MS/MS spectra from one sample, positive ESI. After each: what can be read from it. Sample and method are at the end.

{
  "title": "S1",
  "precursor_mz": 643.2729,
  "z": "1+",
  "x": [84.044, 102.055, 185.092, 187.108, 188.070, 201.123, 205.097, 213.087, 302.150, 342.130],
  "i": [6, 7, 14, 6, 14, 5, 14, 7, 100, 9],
  "annotation": ["C4H6NO+", "C4H8NO2+", "C8H13N2O3+", "C8H15N2O3+", "C11H10NO2+", "C9H17N2O3+", "C11H13N2O2+", "C9H13N2O4+", "C16H20N3O3+", "C14H20N3O7+"]
}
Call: Composition C30H39N6O10+; not identified further. Class: Polypeptides. Estimated probability 0.98. RT 4.0 min.

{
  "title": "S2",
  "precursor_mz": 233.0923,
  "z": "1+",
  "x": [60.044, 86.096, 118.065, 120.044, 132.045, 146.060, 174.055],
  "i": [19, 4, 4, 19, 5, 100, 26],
  "annotation": ["C2H6NO+", "", "C8H8N+", "C7H6NO+", "C8H6NO+", "C9H8NO+", "C10H8NO2+"]
}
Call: Likely formula C12H12N2O3 ([M+H]+, ion C12H13N2O3+). Estimated probability 0.73. RT 3.9 min.

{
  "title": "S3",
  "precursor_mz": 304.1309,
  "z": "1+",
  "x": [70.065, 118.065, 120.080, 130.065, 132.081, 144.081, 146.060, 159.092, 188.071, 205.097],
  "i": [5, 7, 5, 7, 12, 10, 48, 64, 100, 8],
  "annotation": ["C4H8N+", "C8H8N+", "C8H10N+", "C9H8N+", "C9H10N+", "C10H10N+", "C9H8NO+", "C10H11N2+", "C11H10NO2+", "C11H13N2O2+"]
}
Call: Likely formula C15H17N3O4 ([M+H]+, ion C15H18N3O4+). Estimated probability 0.96. RT 4.1 min.
Possible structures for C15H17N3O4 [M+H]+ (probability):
0.18 CC(=O)NCC(=O)NC(Cc1c[nH]c2ccccc12)C(=O)O (in silico)
0.82 other

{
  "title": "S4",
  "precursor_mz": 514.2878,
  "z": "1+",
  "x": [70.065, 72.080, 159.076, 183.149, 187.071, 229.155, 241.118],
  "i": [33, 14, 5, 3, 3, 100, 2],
  "annotation": ["C4H8N+", "C4H10N+", "C6H11N2O3+", "", "", "C11H21N2O3+", ""]
}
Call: Composition C23H40N5O8+; not identified further. Estimated probability 0.99. RT 3.9 min.

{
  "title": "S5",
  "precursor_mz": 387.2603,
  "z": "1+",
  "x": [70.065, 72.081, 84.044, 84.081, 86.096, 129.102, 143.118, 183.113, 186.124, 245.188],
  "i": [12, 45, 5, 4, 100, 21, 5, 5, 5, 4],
  "annotation": ["C4H8N+", "C4H10N+", "C4H6NO+", "C5H10N+", "C5H12N+", "C6H13N2O+", "C7H15N2O+", "C9H15N2O2+", "C8H16N3O2+", ""]
}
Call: Likely formula C18H34N4O5 ([M+H]+, ion C18H35N4O5+). Class: Polypeptides. Estimated probability 0.97. RT 4.0 min.

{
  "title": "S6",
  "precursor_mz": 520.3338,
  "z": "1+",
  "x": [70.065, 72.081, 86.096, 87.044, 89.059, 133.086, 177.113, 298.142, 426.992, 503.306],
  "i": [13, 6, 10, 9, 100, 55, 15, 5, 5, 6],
  "annotation": ["", "", "", "C4H7O2+", "C4H9O2+", "C6H13O3+", "", "", "", "C22H47O12+"]
}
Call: Composition C22H50NO12+; not identified further. Class: Organooxygen compounds. Estimated probability 0.98. RT 4.0 min.

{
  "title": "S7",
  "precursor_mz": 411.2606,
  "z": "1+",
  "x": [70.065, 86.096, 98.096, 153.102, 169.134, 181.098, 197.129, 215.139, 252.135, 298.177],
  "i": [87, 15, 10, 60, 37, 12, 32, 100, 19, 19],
  "annotation": ["C4H8N+", "C5H12N+", "C6H12N+", "C8H13N2O+", "C9H17N2O+", "C9H13N2O2+", "C10H17N2O2+", "C10H19N2O3+", "C12H18N3O3+", ""]
}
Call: Likely formula C20H34N4O5 ([M+H]+, ion C20H35N4O5+). Class: Polypeptides. Estimated probability 0.97. RT 3.7 min.

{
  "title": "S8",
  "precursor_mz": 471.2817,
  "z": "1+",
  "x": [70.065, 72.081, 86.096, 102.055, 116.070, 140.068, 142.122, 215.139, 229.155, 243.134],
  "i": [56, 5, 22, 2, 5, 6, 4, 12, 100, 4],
  "annotation": ["C4H8N+", "C4H10N+", "C5H12N+", "", "C5H10NO2+", "", "", "C10H19N2O3+", "C11H21N2O3+", "C11H19N2O4+"]
}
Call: Composition C22H39N4O7+; not identified further. Estimated probability 0.97. RT 3.9 min.

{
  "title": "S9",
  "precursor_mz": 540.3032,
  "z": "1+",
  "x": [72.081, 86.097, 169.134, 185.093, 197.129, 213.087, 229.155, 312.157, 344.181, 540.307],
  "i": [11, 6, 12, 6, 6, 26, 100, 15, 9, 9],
  "annotation": ["C4H10N+", "C5H12N+", "C9H17N2O+", "", "C10H17N2O2+", "C9H13N2O4+", "C11H21N2O3+", "C16H24O6+•", "C15H26N3O6+", "C25H42N5O8+ precursor"]
}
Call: Likely formula C25H41N5O8 ([M+H]+, ion C25H42N5O8+). Class: Carboxylic acids and derivatives. Estimated probability 0.96. RT 3.8 min.

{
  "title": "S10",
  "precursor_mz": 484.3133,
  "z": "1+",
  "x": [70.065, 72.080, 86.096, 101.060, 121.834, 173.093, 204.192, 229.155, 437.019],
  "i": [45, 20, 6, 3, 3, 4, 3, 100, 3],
  "annotation": ["C4H8N+", "C4H10N+", "C5H12N+", "", "", "", "", "C11H21N2O3+", ""]
}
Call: Likely formula C23H41N5O6 ([M+H]+, ion C23H42N5O6+). Class: Polypeptides. Estimated probability 0.97. RT 4.2 min.

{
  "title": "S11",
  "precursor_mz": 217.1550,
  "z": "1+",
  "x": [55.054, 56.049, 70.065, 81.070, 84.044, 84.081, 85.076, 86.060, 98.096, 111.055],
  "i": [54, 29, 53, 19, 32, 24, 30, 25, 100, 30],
  "annotation": ["C4H7+", "C3H6N+", "C4H8N+", "C6H9+", "C4H6NO+", "C5H10N+", "C4H9N2+", "C4H8NO+", "C6H12N+", "C5H7N2O+"]
}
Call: Tentative composition C10H21N2O3+. Estimated probability 0.87. RT 3.6 min.

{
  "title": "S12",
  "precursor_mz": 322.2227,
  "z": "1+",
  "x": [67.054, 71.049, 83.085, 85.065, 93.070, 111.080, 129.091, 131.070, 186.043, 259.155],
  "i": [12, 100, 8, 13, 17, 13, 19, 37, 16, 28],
  "annotation": ["C5H7+", "C4H7O+", "C6H11+", "C5H9O+", "C7H9+", "C7H11O+", "C7H13O2+", "C6H11O3+", "", "C13H23O5+"]
}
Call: Likely formula C15H28O6 ([M+NH4]+, ion C15H32NO6+). Estimated probability 0.98. RT 3.9 min.

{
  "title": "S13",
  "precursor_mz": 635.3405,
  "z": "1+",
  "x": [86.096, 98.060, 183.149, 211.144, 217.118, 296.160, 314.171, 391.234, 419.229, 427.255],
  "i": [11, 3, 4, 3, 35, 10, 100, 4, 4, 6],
  "annotation": ["C5H12N+", "", "", "", "C9H17N2O4+", "C14H22N3O4+", "C14H24N3O5+", "", "C21H31N4O5+", "C20H35N4O6+"]
}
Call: Likely formula C30H46N6O9 ([M+H]+, ion C30H47N6O9+). Class: Polypeptides. Estimated probability 0.94. RT 3.8 min.
Possible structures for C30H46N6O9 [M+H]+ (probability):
0.13 CC(C)CC(NC(=O)C1CCCN1C(=O)C1CCC(=O)N1)C(=O)N1CCCC1C(=O)N1CCCC1C(=O)NC(C(=O)O)C(C)O (in silico)
0.03 CCC(C)C(NC(=O)C1CCCN1C(=O)C1CCC(=O)N1)C(=O)N1CCCC1C(=O)N1CCCC1C(=O)NC(C(=O)O)C(C)O (in silico)
0.84 other

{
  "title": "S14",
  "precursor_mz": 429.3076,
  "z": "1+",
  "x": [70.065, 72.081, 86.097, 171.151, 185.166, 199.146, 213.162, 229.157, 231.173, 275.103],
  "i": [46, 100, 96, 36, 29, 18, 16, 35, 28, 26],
  "annotation": ["C4H8N+", "C4H10N+", "C5H12N+", "", "", "", "", "C14H19N3+•", "C14H21N3+•", ""]
}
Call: Likely formula C21H40N4O5 ([M+H]+, ion C21H41N4O5+). Estimated probability 0.92. RT 4.1 min.

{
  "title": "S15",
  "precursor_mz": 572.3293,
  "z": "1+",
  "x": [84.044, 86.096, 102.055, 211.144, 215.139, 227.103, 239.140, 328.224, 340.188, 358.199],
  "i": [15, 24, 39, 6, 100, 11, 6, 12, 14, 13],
  "annotation": ["C4H6NO+", "C5H12N+", "C4H8NO2+", "C11H19N2O2+", "C10H19N2O3+", "C10H15N2O4+", "C12H19N2O3+", "", "C18H28O6+•", "C18H30O7+•"]
}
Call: Likely formula C26H45N5O9 ([M+H]+, ion C26H46N5O9+). Estimated probability 0.98. RT 4.0 min.

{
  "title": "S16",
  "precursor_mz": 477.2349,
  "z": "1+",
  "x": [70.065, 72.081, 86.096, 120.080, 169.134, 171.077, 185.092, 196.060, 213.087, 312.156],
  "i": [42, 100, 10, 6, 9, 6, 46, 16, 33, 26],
  "annotation": ["C4H8N+", "C4H10N+", "C5H12N+", "C8H10N+", "C9H17N2O+", "C7H11N2O3+", "C8H13N2O3+", "C9H10NO4+", "C9H13N2O4+", ""]
}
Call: Likely formula C23H32N4O7 ([M+H]+, ion C23H33N4O7+). Class: Polypeptides. Estimated probability 1.00. RT 4.0 min.
Possible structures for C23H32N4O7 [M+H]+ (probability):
0.16 CC(C)C(NC(=O)C1CCCN1C(=O)C(N)CC(=O)O)C(=O)NC(Cc1ccccc1)C(=O)O (in silico)
0.84 other

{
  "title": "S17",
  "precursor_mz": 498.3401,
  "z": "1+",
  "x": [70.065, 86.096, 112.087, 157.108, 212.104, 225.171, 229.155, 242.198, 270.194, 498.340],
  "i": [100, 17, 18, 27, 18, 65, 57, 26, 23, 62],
  "annotation": ["C4H8N+", "C5H12N+", "C5H10N3+", "C6H13N4O+", "", "C11H21N4O+", "C11H21N2O3+", "C11H24N5O+", "", "C23H44N7O5+ precursor"]
}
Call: Likely formula C23H43N7O5 ([M+H]+, ion C23H44N7O5+). Class: Polypeptides. Estimated probability 0.96. RT 3.6 min.

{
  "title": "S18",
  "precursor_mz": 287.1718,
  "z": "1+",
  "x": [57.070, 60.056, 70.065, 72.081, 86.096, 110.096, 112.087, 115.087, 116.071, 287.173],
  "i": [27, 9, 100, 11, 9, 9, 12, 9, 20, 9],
  "annotation": ["C4H9+", "", "C4H8N+", "C4H10N+", "C5H12N+", "C7H12N+", "C5H10N3+", "C5H11N2O+", "C5H10NO2+", "C12H23N4O4+ precursor"]
}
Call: Likely formula C12H22N4O4 ([M+H]+, ion C12H23N4O4+). Class: Carboxylic acids and derivatives. Estimated probability 0.97. RT 3.6 min.

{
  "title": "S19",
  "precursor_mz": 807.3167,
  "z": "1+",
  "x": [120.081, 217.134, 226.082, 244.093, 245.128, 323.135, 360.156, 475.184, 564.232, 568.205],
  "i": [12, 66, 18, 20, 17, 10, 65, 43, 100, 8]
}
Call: No annotation. RT 3.7 min.

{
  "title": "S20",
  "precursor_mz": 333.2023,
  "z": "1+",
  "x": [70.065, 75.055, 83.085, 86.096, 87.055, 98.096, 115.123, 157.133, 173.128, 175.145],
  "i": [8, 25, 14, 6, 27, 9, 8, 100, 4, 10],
  "annotation": ["C4H8N+", "C2H7N2O+", "C6H11+", "C5H12N+", "C3H7N2O+", "C6H12N+", "C6H15N2+", "C8H17N2O+", "C8H17N2O2+", "C8H19N2O2+"]
}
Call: C15H29N2O6+ fits the precursor and fragments; [M+H]+ of C15H28N2O6. Structure not assigned. RT 3.8 min.

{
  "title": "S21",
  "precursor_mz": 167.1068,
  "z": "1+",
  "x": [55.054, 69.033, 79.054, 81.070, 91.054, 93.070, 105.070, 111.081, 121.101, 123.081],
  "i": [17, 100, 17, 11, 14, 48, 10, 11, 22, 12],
  "annotation": ["C4H7+", "C4H5O+", "C6H7+", "C6H9+", "C7H7+", "C7H9+", "C8H9+", "C7H11O+", "C9H13+", "C8H11O+"]
}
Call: Composition C10H15O2+; not identified further. Estimated probability 1.00. RT 4.1 min.

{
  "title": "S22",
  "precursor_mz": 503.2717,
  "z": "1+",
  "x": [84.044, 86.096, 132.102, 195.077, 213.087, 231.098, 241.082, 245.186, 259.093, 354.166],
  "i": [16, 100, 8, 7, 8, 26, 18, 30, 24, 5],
  "annotation": ["C4H6NO+", "C5H12N+", "C6H14NO2+", "C9H11N2O3+", "C9H13N2O4+", "C9H15N2O5+", "C10H13N2O5+", "C12H25N2O3+", "C10H15N2O6+", "C16H24N3O6+"]
}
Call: Likely formula C22H38N4O9 ([M+H]+, ion C22H39N4O9+). Class: Polypeptides. Estimated probability 1.00. RT 4.1 min.

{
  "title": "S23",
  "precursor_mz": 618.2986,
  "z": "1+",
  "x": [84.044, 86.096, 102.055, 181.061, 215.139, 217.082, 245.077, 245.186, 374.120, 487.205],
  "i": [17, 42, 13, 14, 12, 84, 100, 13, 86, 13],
  "annotation": ["C4H6NO+", "C5H12N+", "C4H8NO2+", "C8H9N2O3+", "C10H19N2O3+", "C8H13N2O5+", "C9H13N2O6+", "C12H25N2O3+", "C14H20N3O9+", ""]
}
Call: Likely formula C26H43N5O12 ([M+H]+, ion C26H44N5O12+). Estimated probability 0.99. RT 4.0 min.

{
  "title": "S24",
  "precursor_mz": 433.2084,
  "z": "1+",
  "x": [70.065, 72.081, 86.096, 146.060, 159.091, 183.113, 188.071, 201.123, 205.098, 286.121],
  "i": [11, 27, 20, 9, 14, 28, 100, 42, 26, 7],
  "annotation": ["C4H8N+", "C4H10N+", "C5H12N+", "C9H8NO+", "C10H11N2+", "C9H15N2O2+", "C11H10NO2+", "C9H17N2O3+", "C11H13N2O2+", ""]
}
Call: Likely formula C21H28N4O6 ([M+H]+, ion C21H29N4O6+). Estimated probability 0.98. RT 3.8 min.
Possible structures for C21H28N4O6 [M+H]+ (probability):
0.49 CC(C)C(NC(=O)C(N)CCC(=O)O)C(=O)NC(Cc1c[nH]c2ccccc12)C(=O)O
0.51 other

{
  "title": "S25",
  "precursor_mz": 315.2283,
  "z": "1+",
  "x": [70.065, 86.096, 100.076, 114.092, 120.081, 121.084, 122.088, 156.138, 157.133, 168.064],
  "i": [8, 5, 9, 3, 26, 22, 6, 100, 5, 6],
  "annotation": ["C4H8N+", "C5H12N+", "C5H10NO+", "", "C8H10N+", "", "", "C9H18NO+", "C8H17N2O+", ""]
}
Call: Likely formula C16H30N2O4 ([M+H]+, ion C16H31N2O4+). Estimated probability 0.93. RT 4.2 min.

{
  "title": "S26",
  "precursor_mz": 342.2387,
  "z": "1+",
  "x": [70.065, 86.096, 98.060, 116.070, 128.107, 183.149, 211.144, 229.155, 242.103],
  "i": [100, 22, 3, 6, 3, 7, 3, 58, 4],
  "annotation": ["C4H8N+", "C5H12N+", "C5H8NO+", "C5H10NO2+", "", "C10H19N2O+", "C11H19N2O2+", "C11H21N2O3+", ""]
}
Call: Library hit: diprotin A; C17H31N3O4; [M+H]+; CCC(C)C(N)C(=O)N1CCCC1C(=O)NC(C(=O)O)C(C)CC. Isomers are not excluded. Compound class: Organic acids and derivatives / Carboxylic acids and derivatives. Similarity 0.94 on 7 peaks. RT 3.9 min.

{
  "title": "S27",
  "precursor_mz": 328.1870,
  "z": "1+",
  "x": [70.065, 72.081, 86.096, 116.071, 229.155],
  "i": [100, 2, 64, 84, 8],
  "annotation": ["C4H8N+", "", "C5H12N+", "C5H10NO2+", "C11H21N2O3+"]
}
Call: Likely formula C15H25N3O5 ([M+H]+, ion C15H26N3O5+). Estimated probability 1.00. RT 3.9 min.

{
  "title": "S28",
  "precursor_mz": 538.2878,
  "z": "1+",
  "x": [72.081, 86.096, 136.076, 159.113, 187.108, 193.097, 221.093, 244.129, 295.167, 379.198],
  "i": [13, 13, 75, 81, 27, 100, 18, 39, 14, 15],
  "annotation": ["C4H10N+", "C5H12N+", "C8H10NO+", "C7H15N2O2+", "C8H15N2O3+", "C10H13N2O2+", "C11H13N2O3+", "C10H18N3O4+", "", "C18H27N4O5+"]
}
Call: Likely formula C25H39N5O8 ([M+H]+, ion C25H40N5O8+). Estimated probability 0.99. RT 4.0 min.
Possible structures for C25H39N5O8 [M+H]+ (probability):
0.16 CC(C)CC(NC(=O)C(Cc1ccc(O)cc1)NC(=O)CNC(=O)C(NC(=O)C(N)CO)C(C)C)C(=O)O (in silico)
0.06 CCC(C)C(NC(=O)C(Cc1ccc(O)cc1)NC(=O)CNC(=O)C(NC(=O)C(N)CO)C(C)C)C(=O)O (in silico)
0.78 other

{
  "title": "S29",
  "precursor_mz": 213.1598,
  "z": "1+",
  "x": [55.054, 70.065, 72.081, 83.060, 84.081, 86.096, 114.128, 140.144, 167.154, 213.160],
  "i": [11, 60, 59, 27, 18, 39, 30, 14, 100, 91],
  "annotation": ["C4H7+", "C4H8N+", "C4H10N+", "C4H7N2+", "C5H10N+", "C5H12N+", "C7H16N+", "C9H18N+", "C10H19N2+", "C11H21N2O2+ precursor"]
}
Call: Composition C11H21N2O2+; not identified further. Class: Carboxylic acids and derivatives. Estimated probability 1.00. RT 4.2 min.

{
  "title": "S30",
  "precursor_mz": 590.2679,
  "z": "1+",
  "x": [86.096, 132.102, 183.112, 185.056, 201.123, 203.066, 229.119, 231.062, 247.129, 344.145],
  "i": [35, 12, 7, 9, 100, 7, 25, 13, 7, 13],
  "annotation": ["C5H12N+", "C6H14NO2+", "C9H15N2O2+", "C7H9N2O4+", "C9H17N2O3+", "C7H11N2O5+", "C10H17N2O4+", "C8H11N2O6+", "C10H19N2O5+", "C14H22N3O7+"]
}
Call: Likely formula C24H39N5O12 ([M+H]+, ion C24H40N5O12+). Estimated probability 0.95. RT 4.0 min.

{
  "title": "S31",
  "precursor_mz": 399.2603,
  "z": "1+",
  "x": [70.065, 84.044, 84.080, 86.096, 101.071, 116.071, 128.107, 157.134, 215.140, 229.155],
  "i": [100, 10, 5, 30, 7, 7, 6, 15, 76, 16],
  "annotation": ["C4H8N+", "C4H6NO+", "C5H10N+", "C5H12N+", "C4H9N2O+", "C5H10NO2+", "C7H14NO+", "C8H17N2O+", "C10H19N2O3+", "C11H21N2O3+"]
}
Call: Likely formula C19H34N4O5 ([M+H]+, ion C19H35N4O5+). Estimated probability 0.97. RT 3.7 min.
Possible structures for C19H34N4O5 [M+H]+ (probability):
0.13 CCC(C)C(NC(=O)C(C)N)C(=O)N1CCCC1C(=O)NC(C(=O)O)C(C)C (in silico)
0.87 other

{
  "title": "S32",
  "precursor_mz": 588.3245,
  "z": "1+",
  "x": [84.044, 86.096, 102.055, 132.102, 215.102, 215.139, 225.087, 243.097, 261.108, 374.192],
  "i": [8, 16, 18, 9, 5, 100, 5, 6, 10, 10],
  "annotation": ["C4H6NO+", "C5H12N+", "C4H8NO2+", "C6H14NO2+", "C9H15N2O4+", "C10H19N2O3+", "C10H13N2O4+", "C10H15N2O5+", "C10H17N2O6+", "C16H28N3O7+"]
}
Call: Likely formula C26H45N5O10 ([M+H]+, ion C26H46N5O10+). Estimated probability 0.98. RT 4.0 min.

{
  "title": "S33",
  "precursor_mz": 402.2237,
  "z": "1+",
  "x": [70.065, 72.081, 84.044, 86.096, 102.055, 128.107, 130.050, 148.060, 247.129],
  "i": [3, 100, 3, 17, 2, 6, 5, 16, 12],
  "annotation": ["", "C4H10N+", "", "C5H12N+", "", "C7H14NO+", "C5H8NO3+", "C5H10NO4+", "C10H19N2O5+"]
}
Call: Likely formula C18H31N3O7 ([M+H]+, ion C18H32N3O7+). Estimated probability 1.00. RT 4.2 min.

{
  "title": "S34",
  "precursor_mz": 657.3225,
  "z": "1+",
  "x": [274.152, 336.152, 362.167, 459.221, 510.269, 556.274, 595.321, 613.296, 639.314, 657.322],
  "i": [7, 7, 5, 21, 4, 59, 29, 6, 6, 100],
  "annotation": ["C13H21N3NaO2+", "", "", "", "", "", "C29H44N6NaO6+", "", "", "C30H46N6NaO9+ precursor"]
}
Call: Likely formula C30H46N6O9 ([M+Na]+, ion C30H46N6NaO9+). Estimated probability 0.98. RT 3.8 min.
Possible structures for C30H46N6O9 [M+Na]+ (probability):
0.13 CC(C)CC(NC(=O)C1CCCN1C(=O)C1CCC(=O)N1)C(=O)N1CCCC1C(=O)N1CCCC1C(=O)NC(C(=O)O)C(C)O (in silico)
0.07 CCC(C)C(NC(=O)C1CCCN1C(=O)C1CCC(=O)N1)C(=O)N1CCCC1C(=O)N1CCCC1C(=O)NC(C(=O)O)C(C)O (in silico)
0.80 other

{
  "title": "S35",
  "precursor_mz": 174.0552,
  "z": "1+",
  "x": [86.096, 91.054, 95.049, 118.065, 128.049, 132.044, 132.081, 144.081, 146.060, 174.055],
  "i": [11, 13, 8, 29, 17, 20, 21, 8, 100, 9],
  "annotation": ["", "C7H7+", "", "C8H8N+", "C9H6N+", "C8H6NO+", "", "", "C9H8NO+", "C10H8NO2+ precursor"]
}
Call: Composition C10H8NO2+; not identified further. Possibly formed in the source. Estimated probability 1.00. RT 3.9 min.

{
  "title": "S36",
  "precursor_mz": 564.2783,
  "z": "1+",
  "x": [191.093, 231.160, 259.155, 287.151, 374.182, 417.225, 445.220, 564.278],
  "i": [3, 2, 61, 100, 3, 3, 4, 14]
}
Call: Unassigned. RT 3.5 min.

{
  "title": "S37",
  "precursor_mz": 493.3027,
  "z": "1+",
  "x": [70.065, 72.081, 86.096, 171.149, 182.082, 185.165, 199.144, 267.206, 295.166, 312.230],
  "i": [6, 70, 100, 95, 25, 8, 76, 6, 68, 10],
  "annotation": ["C4H8N+", "C4H10N+", "C5H12N+", "C9H19N2O+", "C9H12NO3+", "C10H21N2O+", "C10H19N2O2+", "C15H27N2O2+", "", ""]
}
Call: Likely formula C25H40N4O6 ([M+H]+, ion C25H41N4O6+). Class: Polypeptides. Estimated probability 0.99. RT 4.1 min.
Possible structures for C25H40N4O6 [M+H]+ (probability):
0.13 CCC(C)C(NC(=O)C(NC(=O)C(N)C(C)C)C(C)C)C(=O)NC(Cc1ccc(O)cc1)C(=O)O (in silico)
0.04 CC(C)CC(NC(=O)C(NC(=O)C(N)C(C)C)C(C)C)C(=O)NC(Cc1ccc(O)cc1)C(=O)O (in silico)
0.83 other

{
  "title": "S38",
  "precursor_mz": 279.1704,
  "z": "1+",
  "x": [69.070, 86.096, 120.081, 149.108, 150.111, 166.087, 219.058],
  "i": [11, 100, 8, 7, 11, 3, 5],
  "annotation": ["C5H9+", "C5H12N+", "C8H10N+", "C9H13N2+", "", "", ""]
}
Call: Likely formula C15H22N2O3 ([M+H]+, ion C15H23N2O3+). Class: Carboxylic acids and derivatives. Estimated probability 0.97. RT 3.7 min.
Possible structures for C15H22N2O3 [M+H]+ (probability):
0.17 H-Ile-Phe, CCC(C)C(N)C(=O)NC(Cc1ccccc1)C(=O)O
0.06 H-Leu-Phe-OH, CC(C)CC(N)C(=O)NC(Cc1ccccc1)C(=O)O
0.77 other

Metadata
Source: Amycolatopsis japonicum
Acquired on: Orbitrap ID-X
Preparation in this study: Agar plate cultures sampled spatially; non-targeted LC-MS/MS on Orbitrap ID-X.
Run details: setting: agar plate
Study: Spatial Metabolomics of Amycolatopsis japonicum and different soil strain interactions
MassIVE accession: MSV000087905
